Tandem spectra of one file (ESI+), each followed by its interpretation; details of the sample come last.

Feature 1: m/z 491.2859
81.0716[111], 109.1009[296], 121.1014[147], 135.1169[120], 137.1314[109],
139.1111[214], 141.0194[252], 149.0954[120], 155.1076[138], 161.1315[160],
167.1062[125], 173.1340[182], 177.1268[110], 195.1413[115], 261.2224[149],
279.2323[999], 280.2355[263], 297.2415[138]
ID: Ion C24H43O10+, likely [M+H]+ of C24H42O10; structure open. Likely class: Fatty Acyls. tR 5.1 min.
Candidates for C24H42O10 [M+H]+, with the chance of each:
12-Hydroxy-13-O-glucuronoside-octadec-9Z-enoate, CCCCCC(O)C(CC=CCCCCCCCC(=O)O)OC1OC(C(=O)O)C(O)C(O)C1O (0.10)
12-O-Glucuronoside-13-hydroxyoctadec-9Z-enoate, CCCCCC(OC1OC(C(=O)O)C(O)C(O)C1O)C(O)CC=CCCCCCCCC(=O)O (0.10)
9-Hydroxy-10-O-glucuronoside-12Z-octadecenoate, CCCCCC=CCC(OC1OC(C(=O)O)C(O)C(O)C1O)C(O)CCCCCCCC(=O)O (0.09)
10-Hydroxy-octadec-12Z-enoate-9-glucuronide, CCCCCC=CCC(O)C(CCCCCCCC(=O)O)OC1OC(C(=O)O)C(O)C(O)C1O (0.04)
not listed (0.67)
Peaks:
109.1009: C8H13+
121.1014: C9H13+
135.1169: C10H15+
139.1111: C9H15O+
141.0194: C6H5O4+
149.0954: C10H13O+
155.1076: C9H15O2+
167.1062: C10H15O2+
177.1268: C12H17O+
261.2224: C18H29O+
279.2323: C18H31O2+

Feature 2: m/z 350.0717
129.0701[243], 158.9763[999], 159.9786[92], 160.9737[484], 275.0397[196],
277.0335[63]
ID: Composition C18H18Cl2NO2+; not identified further. tR 5.4 min.
Peaks:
129.0701: C10H9+
158.9763: C7H5Cl2+
275.0397: C16H13Cl2+ (loss of C2H5NO2)

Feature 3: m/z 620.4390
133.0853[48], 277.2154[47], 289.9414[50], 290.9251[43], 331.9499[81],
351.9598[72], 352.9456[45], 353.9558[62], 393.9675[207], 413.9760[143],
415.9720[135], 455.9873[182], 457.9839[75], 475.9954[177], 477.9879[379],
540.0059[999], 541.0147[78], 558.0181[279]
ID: Unassigned. tR 6.6 min.

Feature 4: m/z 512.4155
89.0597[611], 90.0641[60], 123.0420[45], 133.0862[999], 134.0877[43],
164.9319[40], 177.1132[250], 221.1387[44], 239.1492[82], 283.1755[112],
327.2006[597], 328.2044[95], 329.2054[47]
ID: Ion C26H58NO8+, likely [M+NH4]+ of C26H54O8; structure open. Likely class: Organooxygen compounds. tR 7.1 min.
Candidates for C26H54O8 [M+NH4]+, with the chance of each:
Dodecylheptaglycol, CCCCCCCCCCCCOCCOCCOCCOCCOCCOCCOCCO (0.38)
CCCCCCCCCCC(C)OCCOCCOCCOCCOCCOCCOCCO (in silico) (0.04)
CCCCCCCC(CCCC)OCCOCCOCCOCCOCCOCCOCCO (0.04)
not listed (0.54)
Peaks:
89.0597: C4H9O2+
133.0862: C6H13O3+
177.1132: C8H17O4+
221.1387: C10H21O5+
239.1492: C10H23O6+
283.1755: C12H27O7+

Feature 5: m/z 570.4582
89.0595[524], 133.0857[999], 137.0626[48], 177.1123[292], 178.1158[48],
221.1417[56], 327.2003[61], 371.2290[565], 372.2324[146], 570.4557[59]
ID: Ion C29H64NO9+, likely [M+NH4]+ of C29H60O9; structure open. tR 7.4 min.
Candidates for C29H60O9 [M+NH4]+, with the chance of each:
CCCCCCCCCCCC(C)OCCOCCOCCOCCOCCOCCOCCOCCO (0.26)
CCCCCCCCCCCCCOCCOCCOCCOCCOCCOCCOCCOCCO (0.14)
CCCCCCCCCCC(CC)OCCOCCOCCOCCOCCOCCOCCOCCO (in silico) (0.04)
CCCCCCC(CCCCCC)OCCOCCOCCOCCOCCOCCOCCOCCO (in silico) (0.03)
not listed (0.53)
Peaks:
89.0595: C4H9O2+
133.0857: C6H13O3+
177.1123: C8H17O4+
371.2290: C16H35O9+
570.4557: precursor

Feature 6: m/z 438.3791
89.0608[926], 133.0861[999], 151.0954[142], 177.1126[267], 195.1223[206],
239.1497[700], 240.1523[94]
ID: Ion C23H52NO6+, likely [M+NH4]+ of C23H48O6; structure open. Likely class: Organooxygen compounds. tR 7.5 min.
Candidates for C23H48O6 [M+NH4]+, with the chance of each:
2-[2-[2-[2-(2-tridecoxyethoxy)ethoxy]ethoxy]ethoxy]ethanol, CCCCCCCCCCCCCOCCOCCOCCOCCOCCO (0.13)
CCCCCCCCCCCC(C)OCCOCCOCCOCCOCCO (in silico) (0.08)
CCCCCCCC(CCCCC)OCCOCCOCCOCCOCCO (0.03)
not listed (0.76)
Peaks:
195.1223: C8H19O5+
239.1497: C10H23O6+

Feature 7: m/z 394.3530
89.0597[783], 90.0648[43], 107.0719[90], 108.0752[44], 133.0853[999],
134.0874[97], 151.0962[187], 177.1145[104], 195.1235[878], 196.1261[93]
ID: Ion C21H48NO5+, likely [M+NH4]+ of C21H44O5; structure open. Likely class: Organooxygen compounds. tR 7.5 min.
Candidates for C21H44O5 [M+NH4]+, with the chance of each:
2-[2-[2-(2-tridecoxyethoxy)ethoxy]ethoxy]ethanol, CCCCCCCCCCCCCOCCOCCOCCOCCO (0.13)
2-[2-[2-(2-tridecan-7-yloxyethoxy)ethoxy]ethoxy]ethanol, CCCCCCC(CCCCCC)OCCOCCOCCOCCO (0.06)
CCCCCCCCCCCC(C)OCCOCCOCCOCCO (in silico) (0.04)
not listed (0.77)
Peaks:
151.0962: C6H15O4+
195.1235: C8H19O5+

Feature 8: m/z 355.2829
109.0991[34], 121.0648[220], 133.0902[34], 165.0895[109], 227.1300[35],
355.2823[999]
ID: Unassigned. tR 7.5 min.

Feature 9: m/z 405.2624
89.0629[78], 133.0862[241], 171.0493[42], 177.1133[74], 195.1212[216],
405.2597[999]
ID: Unknown. tR 7.9 min.

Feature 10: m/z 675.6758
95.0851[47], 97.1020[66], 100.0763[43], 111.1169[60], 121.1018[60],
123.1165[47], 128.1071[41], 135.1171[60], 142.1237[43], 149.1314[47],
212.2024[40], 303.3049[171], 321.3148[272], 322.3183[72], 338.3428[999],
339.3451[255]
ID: Composition C44H87N2O2+; not identified further. Likely class: Fatty Acyls. tR 9.1 min.
Peaks:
95.0851: C7H11+
97.1020: C7H13+
100.0763: C5H10NO+
111.1169: C8H15+
121.1018: C9H13+
123.1165: C9H15+
128.1071: C7H14NO+
135.1171: C10H15+
142.1237: C8H16NO+
303.3049: C22H39+
321.3148: C22H41O+
338.3428: C22H44NO+

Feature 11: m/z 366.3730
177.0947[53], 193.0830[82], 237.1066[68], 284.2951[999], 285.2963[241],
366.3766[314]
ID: Composition C24H48NO+; not identified further. tR 9.5 min.
Candidates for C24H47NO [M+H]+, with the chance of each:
N-cyclohexyloctadecanamide, CCCCCCCCCCCCCCCCCC(=O)NC1CCCCC1 (0.24)
N-cyclohexyl-7-ethyl-2-pentylundecanamide, CCCCCC(CCCCC(CC)CCCC)C(=O)NC1CCCCC1 (0.03)
not listed (0.73)
Peaks:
284.2951: C18H38NO+ (loss of C6H10)
366.3766: precursor

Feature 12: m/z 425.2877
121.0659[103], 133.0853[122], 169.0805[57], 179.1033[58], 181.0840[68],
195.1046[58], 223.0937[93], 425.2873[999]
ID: Not annotated. tR 10.5 min.

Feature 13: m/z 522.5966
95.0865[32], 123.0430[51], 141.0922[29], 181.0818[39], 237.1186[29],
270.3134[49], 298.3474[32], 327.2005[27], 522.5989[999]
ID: Unassigned. tR 10.6 min.

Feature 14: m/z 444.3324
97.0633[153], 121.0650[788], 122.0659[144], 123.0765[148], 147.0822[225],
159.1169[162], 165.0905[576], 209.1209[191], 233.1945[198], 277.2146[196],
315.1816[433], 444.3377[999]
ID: Composition C24H46NO6+; not identified further. tR 10.8 min.
Peaks:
121.0650: C8H9O+
159.1169: C12H15+
165.0905: C10H13O2+
209.1209: C15H15N+•
444.3377: precursor

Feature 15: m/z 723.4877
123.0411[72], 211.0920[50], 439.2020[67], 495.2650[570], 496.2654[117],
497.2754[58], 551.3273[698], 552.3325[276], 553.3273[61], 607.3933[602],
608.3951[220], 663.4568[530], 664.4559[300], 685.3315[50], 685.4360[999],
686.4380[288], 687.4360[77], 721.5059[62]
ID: No annotation. tR 10.9 min.

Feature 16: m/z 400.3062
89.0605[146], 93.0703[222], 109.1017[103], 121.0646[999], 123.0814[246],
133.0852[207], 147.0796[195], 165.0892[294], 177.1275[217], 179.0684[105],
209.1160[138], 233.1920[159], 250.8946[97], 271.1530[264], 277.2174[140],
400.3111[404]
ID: Ion C22H42NO5+, likely [M+NH4]+ of C22H38O5; structure open. tR 11.0 min.
Candidates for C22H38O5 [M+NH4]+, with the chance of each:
Triton X-45(n=4), CC(C)(C)CC(C)(C)c1ccc(OCCOCCOCCOCCO)cc1 (0.41)
not listed (0.59)
Peaks:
93.0703: C7H9+
109.1017: C8H13+
121.0646: C8H9O+
123.0814: C8H11O+
147.0796: C10H11O+
177.1275: C12H17O+

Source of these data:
Source: Homo sapiens
Instrument: maXis
Run details: treatment: flash freeze; material: urine
Study: Urine Storage Study 5.16.22
